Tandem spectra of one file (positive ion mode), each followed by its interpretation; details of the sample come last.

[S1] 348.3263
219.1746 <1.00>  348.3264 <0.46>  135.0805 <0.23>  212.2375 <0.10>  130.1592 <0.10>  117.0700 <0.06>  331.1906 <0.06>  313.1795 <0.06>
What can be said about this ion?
Composition C23H42NO+; not identified further. Estimated probability 0.97. Retention 560 s.
Peaks:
117.0700: C9H9+
130.1592: C8H20N+
135.0805: C9H11O+
212.2375: C14H30N+
219.1746: C15H23O+
348.3264: C23H42NO+ (precursor)

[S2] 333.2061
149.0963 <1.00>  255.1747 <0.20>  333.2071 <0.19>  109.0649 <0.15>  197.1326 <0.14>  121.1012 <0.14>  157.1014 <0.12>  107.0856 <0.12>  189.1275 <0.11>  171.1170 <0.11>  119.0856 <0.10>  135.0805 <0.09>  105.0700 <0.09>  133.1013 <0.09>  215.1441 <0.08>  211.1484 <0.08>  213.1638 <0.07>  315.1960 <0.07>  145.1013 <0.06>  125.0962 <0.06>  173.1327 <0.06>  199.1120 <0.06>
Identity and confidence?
Composition C20H29O4+; not identified further. Estimated probability 1.00. Retention 561 s.
Peaks:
105.0700: C8H9+
107.0856: C8H11+
109.0649: C7H9O+
119.0856: C9H11+
121.1012: C9H13+
125.0962: C8H13O+
133.1013: C10H13+
135.0805: C9H11O+
145.1013: C11H13+
149.0963: C10H13O+
157.1014: C12H13+
171.1170: C13H15+
173.1327: C13H17+
189.1275: C13H17O+
197.1326: C15H17+
199.1120: C14H15O+
211.1484: C16H19+
213.1638: C16H21+
215.1441: C15H19O+
255.1747: C18H23O+
315.1960: C20H27O3+
333.2071: C20H29O4+ (precursor)

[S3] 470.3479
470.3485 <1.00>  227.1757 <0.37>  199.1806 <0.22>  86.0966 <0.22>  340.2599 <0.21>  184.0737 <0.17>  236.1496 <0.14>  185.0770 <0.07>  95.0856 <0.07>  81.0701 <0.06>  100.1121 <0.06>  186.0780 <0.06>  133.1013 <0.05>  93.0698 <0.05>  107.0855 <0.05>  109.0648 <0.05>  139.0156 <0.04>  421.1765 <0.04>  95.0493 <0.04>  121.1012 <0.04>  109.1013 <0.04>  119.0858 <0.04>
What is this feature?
Level 3: LDGTS 16:2 | C26H47NO6 | [M+H]+. Retention 561 s.
Peaks:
81.0701: C6H9+
93.0698: C7H9+
95.0493: C6H7O+
95.0856: C7H11+
100.1121: C6H14N+
107.0855: C8H11+
109.0648: C7H9O+
109.1013: C8H13+
119.0858: C9H11+
121.1012: C9H13+
133.1013: C10H13+
236.1496: C10H22NO5+
470.3485: C26H48NO6+ (precursor)

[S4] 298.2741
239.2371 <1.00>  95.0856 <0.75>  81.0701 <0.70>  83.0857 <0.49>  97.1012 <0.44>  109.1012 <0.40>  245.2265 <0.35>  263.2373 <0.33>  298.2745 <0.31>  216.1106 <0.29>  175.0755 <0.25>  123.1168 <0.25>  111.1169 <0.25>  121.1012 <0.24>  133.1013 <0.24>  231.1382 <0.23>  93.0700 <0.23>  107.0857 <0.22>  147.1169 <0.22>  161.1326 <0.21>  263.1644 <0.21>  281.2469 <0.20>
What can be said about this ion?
Composition C18H36NO2+; not identified further. Likely class: Fatty Acyls. Estimated probability 1.00. Retention 562 s.
Peaks:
81.0701: C6H9+
83.0857: C6H11+
93.0700: C7H9+
95.0856: C7H11+
97.1012: C7H13+
107.0857: C8H11+
109.1012: C8H13+
111.1169: C8H15+
121.1012: C9H13+
123.1168: C9H15+
133.1013: C10H13+
147.1169: C11H15+
161.1326: C12H17+
239.2371: C16H31O+
245.2265: C18H29+
263.2373: C18H31O+
281.2469: C18H33O2+
298.2745: C18H36NO2+ (precursor)

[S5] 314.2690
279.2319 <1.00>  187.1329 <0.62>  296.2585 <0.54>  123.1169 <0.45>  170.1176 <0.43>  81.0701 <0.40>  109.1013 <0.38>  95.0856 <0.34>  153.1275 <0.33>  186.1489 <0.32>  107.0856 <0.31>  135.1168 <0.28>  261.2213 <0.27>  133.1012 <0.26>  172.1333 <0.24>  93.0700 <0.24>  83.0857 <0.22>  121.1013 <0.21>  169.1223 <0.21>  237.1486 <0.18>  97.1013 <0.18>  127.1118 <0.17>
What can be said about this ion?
Composition C18H36NO3+; not identified further. Estimated probability 1.00. Retention 563 s.
Peaks:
81.0701: C6H9+
83.0857: C6H11+
93.0700: C7H9+
95.0856: C7H11+
97.1013: C7H13+
107.0856: C8H11+
109.1013: C8H13+
121.1013: C9H13+
123.1169: C9H15+
127.1118: C8H15O+
133.1012: C10H13+
135.1168: C10H15+
153.1275: C10H17O+
169.1223: C10H17O2+
170.1176: C9H16NO2+
172.1333: C9H18NO2+
186.1489: C10H20NO2+
187.1329: C10H19O3+
261.2213: C18H29O+
279.2319: C18H31O2+
296.2585: C18H34NO2+

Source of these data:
Source given for the study: Ocean Environmental Samples
Mass spectrometer: Q Exactive
Study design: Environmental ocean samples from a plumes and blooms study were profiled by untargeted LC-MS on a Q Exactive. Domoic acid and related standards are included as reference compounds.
This injection: method: Q Exactive LC-MS
Data set: 220420 PlumesBlooms EnvMetabOrbi
Keywords: Ocean
MassIVE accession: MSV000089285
